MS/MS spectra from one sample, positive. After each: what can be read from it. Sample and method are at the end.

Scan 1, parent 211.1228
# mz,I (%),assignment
51.022,59,C4H3+
52.030,7,
62.014,8,
63.024,15,C5H3+
64.028,18,
65.037,32,C5H5+
66.045,25,
75.020,12,
77.038,100,C6H5+
78.043,24,
89.040,8,C7H5+
91.052,45,C7H7+
101.037,12,C8H5+
105.053,9,
106.063,7,C7H8N+
115.053,35,C9H7+
118.062,7,
127.050,13,
128.059,12,
129.068,6,
139.052,41,C11H7+
140.054,24,
141.056,12,
141.070,6,C11H9+
165.052,17,
166.063,64,C12H8N+
167.070,42,
178.050,8,
Annotation?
The ion is C14H15N2+. Retention 1.8 min.

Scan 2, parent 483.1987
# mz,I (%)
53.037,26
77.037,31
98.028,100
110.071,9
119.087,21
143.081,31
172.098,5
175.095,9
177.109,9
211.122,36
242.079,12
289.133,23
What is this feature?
No annotation. Retention 1.8 min.

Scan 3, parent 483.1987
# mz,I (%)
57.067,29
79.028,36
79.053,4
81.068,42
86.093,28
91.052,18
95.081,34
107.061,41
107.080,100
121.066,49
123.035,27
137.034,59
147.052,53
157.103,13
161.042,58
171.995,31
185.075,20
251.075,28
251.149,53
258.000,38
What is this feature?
No confident match or formula. Retention 1.8 min.

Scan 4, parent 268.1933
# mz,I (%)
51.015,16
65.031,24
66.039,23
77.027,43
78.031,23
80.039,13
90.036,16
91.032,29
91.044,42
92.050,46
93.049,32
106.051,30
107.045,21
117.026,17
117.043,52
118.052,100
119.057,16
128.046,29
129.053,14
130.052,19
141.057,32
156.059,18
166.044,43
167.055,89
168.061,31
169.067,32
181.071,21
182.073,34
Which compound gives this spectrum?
Unknown. Retention 1.9 min.

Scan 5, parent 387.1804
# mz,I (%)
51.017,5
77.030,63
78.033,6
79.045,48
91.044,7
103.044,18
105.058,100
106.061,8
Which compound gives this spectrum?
Not annotated. Retention 1.9 min.

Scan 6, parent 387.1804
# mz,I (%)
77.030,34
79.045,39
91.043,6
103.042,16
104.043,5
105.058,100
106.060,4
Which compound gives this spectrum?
Unknown. Retention 1.9 min.

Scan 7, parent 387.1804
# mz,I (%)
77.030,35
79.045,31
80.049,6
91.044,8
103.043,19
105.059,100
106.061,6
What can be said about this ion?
Not annotated. Retention 2.0 min.

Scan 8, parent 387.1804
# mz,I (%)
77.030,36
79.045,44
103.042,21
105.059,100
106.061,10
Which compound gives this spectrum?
No confident match or formula. Retention 2.0 min.

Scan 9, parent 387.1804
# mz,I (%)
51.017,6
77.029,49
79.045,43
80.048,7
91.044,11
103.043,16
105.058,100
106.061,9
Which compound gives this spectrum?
No confident match or formula. Retention 2.0 min.

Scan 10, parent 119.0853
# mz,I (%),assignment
50.015,78,
51.022,100,C4H3+
52.030,5,
62.014,28,
63.003,8,
63.020,23,
65.037,21,C5H5+
74.012,18,
75.021,18,
77.037,13,C6H5+
What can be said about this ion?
The ion is C9H11+. Retention 2.1 min.

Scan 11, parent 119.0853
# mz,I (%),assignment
50.015,62,
51.023,100,C4H3+
52.030,8,
53.038,8,C4H5+
61.006,7,
62.012,25,
63.023,24,C5H3+
65.036,17,
74.015,10,
75.020,5,
77.041,13,
90.032,6,
Annotation?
The ion is C9H11+. Retention 2.2 min.

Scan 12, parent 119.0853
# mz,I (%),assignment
50.014,78,
51.002,21,
51.022,100,C4H3+
52.028,6,
61.004,20,
62.014,24,
63.022,8,C5H3+
64.027,12,
65.038,18,C5H5+
76.027,11,
78.048,4,
Identity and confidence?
The ion is C9H11+. Retention 2.2 min.

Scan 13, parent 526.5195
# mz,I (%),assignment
55.053,7,C4H7+
56.056,4,
57.070,100,C4H9+
67.053,8,C5H7+
69.069,9,C5H9+
70.065,28,
71.085,18,C5H11+
73.027,8,C3H5O2+
85.097,5,
88.074,20,
89.078,5,
102.089,5,
351.116,6,
What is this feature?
The ion is C33H68NO3+. Retention 2.2 min.

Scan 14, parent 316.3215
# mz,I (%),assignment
55.054,24,C4H7+
57.053,26,
57.069,66,C4H9+
58.071,20,
70.064,100,C4H8N+
74.056,6,
90.036,35,
159.094,5,
286.010,8,
Annotation?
The ion is C19H42NO2+. Retention 2.3 min.

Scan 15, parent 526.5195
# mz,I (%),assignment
55.053,10,C4H7+
57.069,100,C4H9+
58.065,5,
58.072,5,
67.053,5,C5H7+
68.048,4,
69.067,6,
70.065,72,
71.085,36,C5H11+
72.088,4,
85.099,8,
88.076,27,
89.074,5,
95.086,8,C7H11+
102.088,8,
103.090,5,
106.085,5,
168.080,4,
Which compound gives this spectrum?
The ion is C33H68NO3+. Retention 2.4 min.

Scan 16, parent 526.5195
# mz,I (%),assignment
55.053,12,C4H7+
57.070,100,C4H9+
58.063,5,
58.073,5,
67.055,7,C5H7+
69.070,5,C5H9+
70.065,38,
71.083,19,
81.070,11,C6H9+
85.099,9,
88.075,28,
102.089,4,
Annotation?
The ion is C33H68NO3+. Retention 2.4 min.

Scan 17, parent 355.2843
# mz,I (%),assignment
53.037,5,C4H5+
55.054,100,C4H7+
57.033,29,C3H5O+
57.069,44,C4H9+
58.036,5,
59.049,10,C3H7O+
65.039,4,C5H5+
67.053,31,C5H7+
69.071,10,C5H9+
70.065,4,
71.048,8,C4H7O+
79.053,12,C6H7+
81.072,6,
87.043,7,C4H7O2+
88.074,12,
95.083,9,
Best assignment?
The ion is C21H39O4+. Retention 2.4 min.

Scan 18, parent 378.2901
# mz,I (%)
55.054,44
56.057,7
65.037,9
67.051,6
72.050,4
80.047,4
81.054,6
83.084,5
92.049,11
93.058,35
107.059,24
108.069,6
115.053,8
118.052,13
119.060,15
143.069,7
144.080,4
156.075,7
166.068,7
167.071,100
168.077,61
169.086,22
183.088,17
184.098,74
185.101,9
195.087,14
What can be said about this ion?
No confident match or formula. Retention 2.4 min.

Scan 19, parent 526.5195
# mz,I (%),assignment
55.056,17,C4H7+
57.069,100,C4H9+
58.064,9,
58.072,14,
70.065,51,
71.085,31,C5H11+
73.028,7,C3H5O2+
85.100,7,C6H13+
87.043,6,C4H7O2+
88.075,25,
95.084,7,C7H11+
102.088,10,
283.258,4,
Which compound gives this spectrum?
The ion is C33H68NO3+. Retention 2.4 min.

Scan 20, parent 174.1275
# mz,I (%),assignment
50.013,10,
51.022,69,C4H3+
63.021,16,C5H3+
65.038,53,C5H5+
75.021,8,
77.038,100,C6H5+
78.042,18,
87.021,5,
88.029,5,
89.037,53,C7H5+
90.042,9,
91.053,40,C7H7+
102.042,6,
103.050,6,
104.046,5,
115.052,60,C9H7+
116.055,14,
128.046,10,
142.059,13,
What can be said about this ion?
The ion is C12H16N+. Retention 2.5 min.

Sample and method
Organism or sample type: Antarctic bacteria
Mass spectrometer: Agilent QTOF
Preparation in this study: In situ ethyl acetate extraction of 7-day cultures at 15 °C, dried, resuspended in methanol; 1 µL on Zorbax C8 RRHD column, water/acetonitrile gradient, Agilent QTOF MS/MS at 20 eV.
Medium: M1
Dataset: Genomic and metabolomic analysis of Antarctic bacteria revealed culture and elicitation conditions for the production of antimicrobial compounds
Tags: Metabolome, Antarctic, Bacteria
